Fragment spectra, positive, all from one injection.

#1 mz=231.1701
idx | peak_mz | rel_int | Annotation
1 | 72.081 | 100 | C4H10N+ (C7H13NO3 lost)
2 | 86.097 | 14 | C5H12N+ (C6H11NO3 lost)
3 | 132.102 | 9 | C6H14NO2+ (C5H9NO lost)
4 | 231.169 | 12 | C11H23N2O3+ (precursor)
Call: Ion C11H23N2O3+, likely [M+H]+ of C11H22N2O3; structure open. Likely class: Carboxylic acids and derivatives. Confidence 1.00. Observed at 303 s.
Structure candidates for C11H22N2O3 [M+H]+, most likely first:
Valylleucine, CC(C)CC(NC(=O)C(N)C(C)C)C(=O)O, p=8%
ValylIsoleucine, CCC(C)C(NC(=O)C(N)C(C)C)C(=O)O, p=5%
not listed, p=87%

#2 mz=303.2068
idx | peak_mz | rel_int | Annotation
1 | 79.054 | 6 | C6H7+
2 | 86.097 | 5 | C5H12N+
3 | 105.070 | 100 | C8H9+ (C10H18N2O2 lost)
4 | 285.195 | 26 | C18H25N2O+ (H2O lost)
5 | 301.191 | 12 | 
6 | 303.207 | 43 | C18H27N2O2+ (precursor)
Call: Ion C18H27N2O2+, likely [M+H]+ of C18H26N2O2; structure open. Confidence 0.79. Observed at 398 s.

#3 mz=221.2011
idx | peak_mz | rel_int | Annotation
1 | 137.108 | 4 | C8H13N2+ (C6H12 lost)
2 | 163.123 | 18 | C10H15N2+ (C4H10 lost)
3 | 178.147 | 24 | C11H18N2+•
4 | 205.171 | 8 | 
5 | 221.201 | 100 | C14H25N2+ (precursor)
Call: Ion C14H25N2+, likely [M+H]+ of C14H24N2; structure open. Confidence 0.90. Observed at 419 s.
Structure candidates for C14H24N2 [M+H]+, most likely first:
2,3-dimethyl-1-N,4-N-di(propan-2-yl)benzene-1,4-diamine, Cc1c(NC(C)C)ccc(NC(C)C)c1C, p=22%
2,5-dimethyl-1-N,4-N-di(propan-2-yl)benzene-1,4-diamine, Cc1cc(NC(C)C)c(C)cc1NC(C)C, p=12%
CCCc1nc2n(c1CC)C(C)CC(C)C2, p=3%
not listed, p=63%

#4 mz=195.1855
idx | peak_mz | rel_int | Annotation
1 | 95.086 | 2 | 
2 | 109.076 | 59 | C6H9N2+ (C6H14 lost)
3 | 139.123 | 3 | C8H15N2+ (C4H8 lost)
4 | 152.130 | 42 | 
5 | 195.185 | 100 | C12H23N2+ (precursor)
Call: The ion is C12H23N2+. Likely class: Azoles. Confidence 1.00. Observed at 395 s.

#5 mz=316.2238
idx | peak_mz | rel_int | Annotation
1 | 70.065 | 6 | C4H8N+
2 | 86.097 | 100 | C5H12N+
3 | 105.070 | 6 | C8H9+
4 | 120.081 | 9 | C8H10N+ (C7H20N2O4 lost)
5 | 157.134 | 64 | C8H17N2O+ (C7H13NO3 lost)
6 | 185.128 | 42 | C9H17N2O2+ (C6H13NO2 lost)
7 | 245.185 | 5 | C12H25N2O3+ (C3H5NO lost)
Call: Ion C15H30N3O4+, likely [M+H]+ of C15H29N3O4; structure open. Confidence 0.98. Observed at 304 s.
Structure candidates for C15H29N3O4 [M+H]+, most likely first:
Ala-Ile-Ile, CCC(C)C(NC(=O)C(NC(=O)C(C)N)C(C)CC)C(=O)O, p=8%
Ala-Ile-Leu, CCC(C)C(NC(=O)C(C)N)C(=O)NC(CC(C)C)C(=O)O, p=6%
Ala-Leu-Ile, CCC(C)C(NC(=O)C(CC(C)C)NC(=O)C(C)N)C(=O)O, p=5%
Ala-Leu-Leu, CC(C)CC(NC(=O)C(CC(C)C)NC(=O)C(C)N)C(=O)O, p=3%
not listed, p=78%

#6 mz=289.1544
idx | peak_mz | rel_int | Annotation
1 | 115.053 | 3 | 
2 | 118.065 | 6 | C8H8N+ (C8H13NO3 lost)
3 | 132.080 | 27 | C9H10N+ (C7H11NO3 lost)
4 | 142.065 | 17 | C10H8N+ (C6H13NO3 lost)
5 | 160.075 | 100 | C10H10NO+ (C6H11NO2 lost)
6 | 289.154 | 53 | C16H21N2O3+ (precursor)
Call: Best ion formula, uncertain: C16H21N2O3+. Confidence 0.55. Observed at 233 s.

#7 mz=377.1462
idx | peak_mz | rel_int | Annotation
1 | 72.081 | 3 | C4H10N+
2 | 86.097 | 8 | C5H12N+
3 | 172.086 | 18 | C10H10N3+
4 | 200.081 | 6 | C11H10N3O+ (C6H11NO5 lost)
5 | 216.077 | 7 | C11H10N3O2+ (C6H11NO4 lost)
6 | 243.088 | 54 | C12H11N4O2+ from *n1c2nc(=O)[nH]c(=O)c-2nc2cc(C)c(C)cc21
7 | 377.145 | 100 | C17H21N4O6+ (precursor)
Call: [M+H]+ of C17H20N4O6: Riboflavin, Cc1cc2nc3c(=O)[nH]c(=O)nc-3n(CC(O)C(O)C(O)CO)c2cc1C. Likely class: Pteridines and derivatives. Confidence 0.93. Observed at 299 s.
Structure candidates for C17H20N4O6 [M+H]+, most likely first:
Riboflavin, Cc1cc2nc3c(=O)[nH]c(=O)nc-3n(CC(O)C(O)C(O)CO)c2cc1C, p=93%
not listed, p=7%

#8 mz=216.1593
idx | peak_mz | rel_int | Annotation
1 | 72.081 | 4 | C4H10N+ (C7H12O3 lost)
2 | 86.097 | 100 | C5H12N+ (C6H10O3 lost)
3 | 132.102 | 89 | C6H14NO2+ (C5H8O lost)
4 | 170.154 | 11 | C10H20NO+ (CH2O2 lost)
Call: Ion C11H22NO3+, likely [M+H]+ of C11H21NO3; structure open. Likely class: Carboxylic acids and derivatives. Confidence 0.99. Observed at 433 s.
Structure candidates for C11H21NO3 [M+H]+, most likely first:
4-methyl-2-(3-methylbutanoylamino)pentanoic acid, CC(C)CC(=O)NC(CC(C)C)C(=O)O (in silico), p=5%
4-methyl-2-(2-methylbutanoylamino)pentanoic acid, CCC(C)C(=O)NC(CC(C)C)C(=O)O, p=5%
not listed, p=90%

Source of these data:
Organism: Pseudoalteromonas
MS platform: impact II
Sample metadata: medium: agar; strain: DL2-H3; extract: Lyophilized
Data set: Bacterial Isolates from Scleractinia Coral
Accession: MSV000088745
